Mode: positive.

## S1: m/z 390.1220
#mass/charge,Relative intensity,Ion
107.0497,100,C7H7O+
266.0697,96,C9H16NO6S+
146.0273,51,C5H8NO2S+
149.0236,51,C8H5O3+
258.0994,28,
248.0591,25,C9H14NO5S+
100.0221,24,C4H6NS+
188.0379,15,C7H10NO3S+
267.0726,14,
390.1229,14,C16H24NO8S+ (precursor)
ID: C16H24NO8S+; most likely C16H23NO8S as [M+H]+. No structure assigned. Retention time: 92 s.

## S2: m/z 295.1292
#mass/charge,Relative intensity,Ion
295.1299,100,C14H19N2O5+ (precursor)
161.0712,39,C9H9N2O+
133.0765,20,C8H9N2+
120.0813,19,C8H10N+
84.0814,18,C5H10N+
174.1129,17,C8H16NO3+
137.0584,14,
70.0659,13,C4H8N+
136.0622,12,
88.0763,12,C4H10NO+
ID: The ion is C14H19N2O5+. Retention time: 92 s.

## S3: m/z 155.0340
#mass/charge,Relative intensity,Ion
155.0341,100,C7H7O4+ (precursor)
109.0289,52,C6H5O2+
114.0554,10,
110.0322,5,
53.0394,4,C4H5+
110.0718,2,
138.0551,2,
55.0551,2,
111.0445,2,
110.0604,1,
ID: C7H7O4+; most likely C7H6O4 as [M+H]+. No structure assigned. Retention time: 94 s.

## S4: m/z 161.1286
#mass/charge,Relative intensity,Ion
72.0452,100,C3H6NO+
72.0815,21,C4H10N+
161.1287,14,C7H17N2O2+ (precursor)
143.1182,9,C7H15N2O+
144.0658,6,
73.0485,4,
101.0715,4,C4H9N2O+
98.0607,4,
60.0453,2,
85.0291,2,
ID: The ion is C7H17N2O2+. Retention time: 94 s.

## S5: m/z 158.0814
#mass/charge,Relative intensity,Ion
70.0659,100,C4H8N+
112.0762,64,C6H10NO+
116.0711,30,C5H10NO2+
158.0815,12,C7H12NO3+ (precursor)
98.0607,10,C5H8NO+
140.0709,8,C7H10NO2+
71.0692,8,
113.0796,7,
85.0291,7,C4H5O2+
57.0344,5,C3H5O+
ID: The ion is C7H12NO3+. Retention time: 94 s.

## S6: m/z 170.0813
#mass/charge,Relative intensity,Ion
152.0710,100,C8H10NO2+
89.0716,79,
170.0815,79,C8H12NO3+ (precursor)
72.0452,62,C3H6NO+
153.0913,59,
139.0393,54,C7H7O3+
111.0446,41,C6H7O2+
134.0604,29,C8H8NO+
111.0809,26,C7H11O+
97.0655,25,C6H9O+
ID: The ion is C8H12NO3+. Retention time: 94 s.

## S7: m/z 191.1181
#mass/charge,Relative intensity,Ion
107.0497,100,C7H7O+
85.0767,97,C4H9N2+
191.1184,61,C11H15N2O+ (precursor)
108.0529,10,
146.0602,8,C9H8NO+
133.0652,6,C9H9O+
86.0800,5,
97.0290,4,
80.0501,3,
96.0451,3,
ID: The ion is C11H15N2O+. Retention time: 94 s.

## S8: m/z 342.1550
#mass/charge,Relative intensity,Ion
121.0653,100,C8H9O+
324.1454,42,C16H22NO6+
342.1504,32,
167.0945,27,C9H13NO2+•
306.1179,23,
85.0292,20,C4H5O2+
163.0603,17,C6H11O5+
107.0497,16,C7H7O+
127.0395,14,C6H7O3+
70.0659,13,C4H8N+
ID: C16H24NO7+; most likely C16H23NO7 as [M+H]+. No structure assigned. Retention time: 95 s.
Ranked candidates for C16H23NO7 [M+H]+: COc1cc(C=CCNC(C=O)C(O)C(O)C(O)CO)ccc1O, p=0.07; CC(=O)NCCc1ccc(OC2OC(CO)C(O)C(O)C2O)cc1, p=0.03; other, p=0.90

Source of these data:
Source: Cyrtopodium glutiniferum
Acquired on: Q Exactive Plus
Preparation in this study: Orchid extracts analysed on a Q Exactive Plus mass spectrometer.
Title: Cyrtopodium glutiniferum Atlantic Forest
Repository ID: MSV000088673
